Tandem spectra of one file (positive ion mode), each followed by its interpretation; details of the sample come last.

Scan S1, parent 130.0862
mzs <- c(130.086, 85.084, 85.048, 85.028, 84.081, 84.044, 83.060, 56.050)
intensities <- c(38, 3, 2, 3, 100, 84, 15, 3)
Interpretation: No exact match. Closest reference: Glutamic acid gamma methyl ester, COC(=O)CCC(N)C(=O)O ([M+H]+ 162.0761), shifted by -31.9898 (-O2). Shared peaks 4, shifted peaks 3. That gives C6H11NO2 ([M+H]+). The link is tentative. RT = 14 s

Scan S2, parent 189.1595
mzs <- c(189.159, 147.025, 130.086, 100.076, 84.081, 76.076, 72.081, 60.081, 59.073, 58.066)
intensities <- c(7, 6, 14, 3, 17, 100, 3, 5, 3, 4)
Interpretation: The ion is C9H21N2O2+. RT = 16 s

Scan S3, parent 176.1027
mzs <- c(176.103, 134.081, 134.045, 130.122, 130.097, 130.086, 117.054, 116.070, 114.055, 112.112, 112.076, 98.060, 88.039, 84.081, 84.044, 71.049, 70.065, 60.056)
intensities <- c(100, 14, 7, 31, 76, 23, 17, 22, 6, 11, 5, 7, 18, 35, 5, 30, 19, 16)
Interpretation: Likely formula C6H13N3O3 ([M+H]+, ion C6H14N3O3+). RT = 20 s.
Structure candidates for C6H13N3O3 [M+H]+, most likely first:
- 5-Guanidino-2-hydroxypentanoic acid, N=C(N)NCCCC(O)C(=O)O 35%
- not listed 65%

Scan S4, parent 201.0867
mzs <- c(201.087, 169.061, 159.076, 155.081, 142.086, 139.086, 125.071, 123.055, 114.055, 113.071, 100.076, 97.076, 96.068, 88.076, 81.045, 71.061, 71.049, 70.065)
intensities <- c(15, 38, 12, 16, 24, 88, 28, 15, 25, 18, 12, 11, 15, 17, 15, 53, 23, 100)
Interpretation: The ion is C8H13N2O4+. RT = 21 s

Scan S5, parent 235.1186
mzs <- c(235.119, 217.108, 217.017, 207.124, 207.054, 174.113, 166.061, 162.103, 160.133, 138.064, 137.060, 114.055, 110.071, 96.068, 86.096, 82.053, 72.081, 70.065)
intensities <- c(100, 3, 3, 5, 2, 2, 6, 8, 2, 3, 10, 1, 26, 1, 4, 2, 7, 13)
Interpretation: The ion is C11H15N4O2+. Likely class: Carboxylic acids and derivatives. RT = 22 s

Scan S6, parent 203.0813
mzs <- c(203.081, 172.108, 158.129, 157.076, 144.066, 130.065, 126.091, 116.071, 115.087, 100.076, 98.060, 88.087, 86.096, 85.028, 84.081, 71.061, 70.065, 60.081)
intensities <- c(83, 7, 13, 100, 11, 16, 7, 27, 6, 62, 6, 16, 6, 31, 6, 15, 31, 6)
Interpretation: The ion is C11H11N2O2+. RT = 24 s

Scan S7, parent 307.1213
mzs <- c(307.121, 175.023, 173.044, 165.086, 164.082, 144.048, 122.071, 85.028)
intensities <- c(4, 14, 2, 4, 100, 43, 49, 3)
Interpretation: Likely formula C14H19N4O2S ([M]+, ion C14H19N4O2S+). Likely class: Diazines. RT = 24 s.
Structure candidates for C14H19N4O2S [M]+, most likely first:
- CC(=O)Nc1nc(C)ncc1C[n+]1csc(CCO)c1C (in silico) 20%
- CC(=O)OCCc1sc[n+](Cc2cnc(C)nc2N)c1C 9%
- CC(=O)Nc1ccc(C[n+]2csc(CCO)c2C)c(N)n1 3%
- not listed 68%

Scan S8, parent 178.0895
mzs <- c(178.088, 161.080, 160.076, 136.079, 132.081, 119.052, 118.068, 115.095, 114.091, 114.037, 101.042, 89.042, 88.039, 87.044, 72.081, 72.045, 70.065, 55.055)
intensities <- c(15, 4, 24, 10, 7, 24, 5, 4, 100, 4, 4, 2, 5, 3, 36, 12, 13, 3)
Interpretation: Likely formula C7H15NO2S ([M+H]+, ion C7H16NO2S+). RT = 25 s.
Structure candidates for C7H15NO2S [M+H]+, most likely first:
- CC(=O)NCCCC[S+](C)[O-] (in silico) 19%
- not listed 81%

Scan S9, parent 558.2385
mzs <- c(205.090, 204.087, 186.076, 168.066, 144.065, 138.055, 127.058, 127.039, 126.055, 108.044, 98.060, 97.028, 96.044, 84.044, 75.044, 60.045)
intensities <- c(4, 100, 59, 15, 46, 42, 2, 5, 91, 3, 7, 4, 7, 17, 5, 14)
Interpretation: The ion is C22H40NO15+. Likely class: Organooxygen compounds. RT = 25 s

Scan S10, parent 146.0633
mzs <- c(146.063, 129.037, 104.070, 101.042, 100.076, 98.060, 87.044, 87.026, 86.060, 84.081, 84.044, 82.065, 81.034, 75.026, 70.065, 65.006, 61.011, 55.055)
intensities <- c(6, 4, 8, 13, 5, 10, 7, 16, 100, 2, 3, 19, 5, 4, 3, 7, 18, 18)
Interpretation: The ion is C6H12NOS+. RT = 27 s

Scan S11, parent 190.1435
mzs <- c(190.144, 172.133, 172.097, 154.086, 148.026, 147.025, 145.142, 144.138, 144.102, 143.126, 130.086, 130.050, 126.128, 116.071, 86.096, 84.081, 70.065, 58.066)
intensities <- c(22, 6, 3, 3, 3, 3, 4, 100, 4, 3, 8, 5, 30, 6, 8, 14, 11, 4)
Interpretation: Likely formula C9H19NO3 ([M+H]+, ion C9H20NO3+). Likely class: Carboxylic acids and derivatives. RT = 27 s.
Structure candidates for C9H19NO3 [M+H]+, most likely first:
- 2-(2-hydroxypropylamino)-3-methylpentanoic acid, CCC(C)C(NCC(C)O)C(=O)O 14%
- 2-(2-hydroxypropylamino)-4-methylpentanoic acid, CC(C)CC(NCC(C)O)C(=O)O 3%
- not listed 83%

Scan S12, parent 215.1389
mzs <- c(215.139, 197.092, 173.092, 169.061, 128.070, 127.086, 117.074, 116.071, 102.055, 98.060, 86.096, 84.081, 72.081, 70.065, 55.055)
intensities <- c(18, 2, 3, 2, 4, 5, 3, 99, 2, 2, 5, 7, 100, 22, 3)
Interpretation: Valylproline, C10H18N2O3, [M+H]+, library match (level 2). SMILES CC(C)C(N)C(=O)N1CCCC1C(=O)O. Compound class: Organic acids and derivatives > Carboxylic acids and derivatives. RT = 27 s

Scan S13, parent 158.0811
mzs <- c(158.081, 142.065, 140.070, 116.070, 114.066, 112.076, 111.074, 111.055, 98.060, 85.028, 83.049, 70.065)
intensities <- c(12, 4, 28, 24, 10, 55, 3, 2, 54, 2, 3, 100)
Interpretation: The ion is C7H12NO3+. RT = 30 s

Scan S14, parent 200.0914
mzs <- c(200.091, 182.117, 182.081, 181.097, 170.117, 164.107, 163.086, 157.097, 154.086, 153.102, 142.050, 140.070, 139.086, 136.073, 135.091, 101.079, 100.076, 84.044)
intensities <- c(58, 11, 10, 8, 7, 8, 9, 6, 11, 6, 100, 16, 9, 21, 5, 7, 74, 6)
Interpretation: The ion is C9H14NO4+. RT = 30 s

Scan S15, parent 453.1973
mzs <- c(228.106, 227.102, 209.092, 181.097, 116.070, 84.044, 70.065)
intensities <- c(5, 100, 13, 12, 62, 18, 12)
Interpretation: The ion is C20H29N4O8+. RT = 32 s

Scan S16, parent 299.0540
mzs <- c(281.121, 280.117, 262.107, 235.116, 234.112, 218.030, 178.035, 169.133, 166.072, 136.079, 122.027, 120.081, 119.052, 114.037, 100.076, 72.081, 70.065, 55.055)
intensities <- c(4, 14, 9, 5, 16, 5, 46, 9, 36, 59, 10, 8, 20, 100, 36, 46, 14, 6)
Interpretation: Likely formula C9H18N2O3S3 ([M+H]+, ion C9H19N2O3S3+). Likely class: Carboxylic acids and derivatives. RT = 33 s.
Structure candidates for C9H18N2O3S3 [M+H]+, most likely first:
- Sulforaphane-cysteine, C[S+]([O-])CCCCNC(=S)SCC(N)C(=O)O 53%
- not listed 47%

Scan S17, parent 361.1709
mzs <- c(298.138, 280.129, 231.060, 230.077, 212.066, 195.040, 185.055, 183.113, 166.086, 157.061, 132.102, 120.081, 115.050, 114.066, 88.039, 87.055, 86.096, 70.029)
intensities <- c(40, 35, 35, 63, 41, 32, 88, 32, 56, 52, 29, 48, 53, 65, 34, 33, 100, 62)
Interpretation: Likely formula C14H24N4O7 ([M+H]+, ion C14H25N4O7+). RT = 35 s

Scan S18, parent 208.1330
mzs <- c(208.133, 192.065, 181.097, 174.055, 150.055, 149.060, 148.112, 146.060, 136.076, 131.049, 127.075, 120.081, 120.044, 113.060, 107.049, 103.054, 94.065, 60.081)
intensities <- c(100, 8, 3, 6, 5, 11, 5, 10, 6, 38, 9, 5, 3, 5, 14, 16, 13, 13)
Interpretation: The ion is C12H18NO2+. RT = 35 s

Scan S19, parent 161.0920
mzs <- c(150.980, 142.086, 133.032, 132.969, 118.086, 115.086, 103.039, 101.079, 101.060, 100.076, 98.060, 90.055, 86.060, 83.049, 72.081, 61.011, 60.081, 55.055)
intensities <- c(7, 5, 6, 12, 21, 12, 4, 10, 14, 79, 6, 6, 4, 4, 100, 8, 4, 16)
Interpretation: Likely formula C6H12N2O3 ([M+H]+, ion C6H13N2O3+). RT = 36 s.
Structure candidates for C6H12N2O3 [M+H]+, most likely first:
- N-carbamoyl-valine, CC(C)C(NC(N)=O)C(=O)O 35%
- not listed 65%

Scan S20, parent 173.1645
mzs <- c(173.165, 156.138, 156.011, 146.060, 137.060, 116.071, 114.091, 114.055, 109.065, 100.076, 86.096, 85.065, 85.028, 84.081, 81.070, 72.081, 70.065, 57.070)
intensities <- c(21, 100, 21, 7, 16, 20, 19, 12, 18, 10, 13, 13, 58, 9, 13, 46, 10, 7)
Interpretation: Likely formula C9H20N2O ([M+H]+, ion C9H21N2O+). Likely class: Carboximidic acids and derivatives. RT = 37 s

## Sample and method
Source: Homo sapiens
Instrument: Q Exactive
Preparation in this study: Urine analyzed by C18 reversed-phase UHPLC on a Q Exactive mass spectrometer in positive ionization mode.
Clinical group: healthy
Material: urine
Method: C18 RP-UHPLC positive mode, Q Exactive
Data set: SEED Grants - - Urine
Tags: GNPS, Urine, SEED Grants, Metabolomics
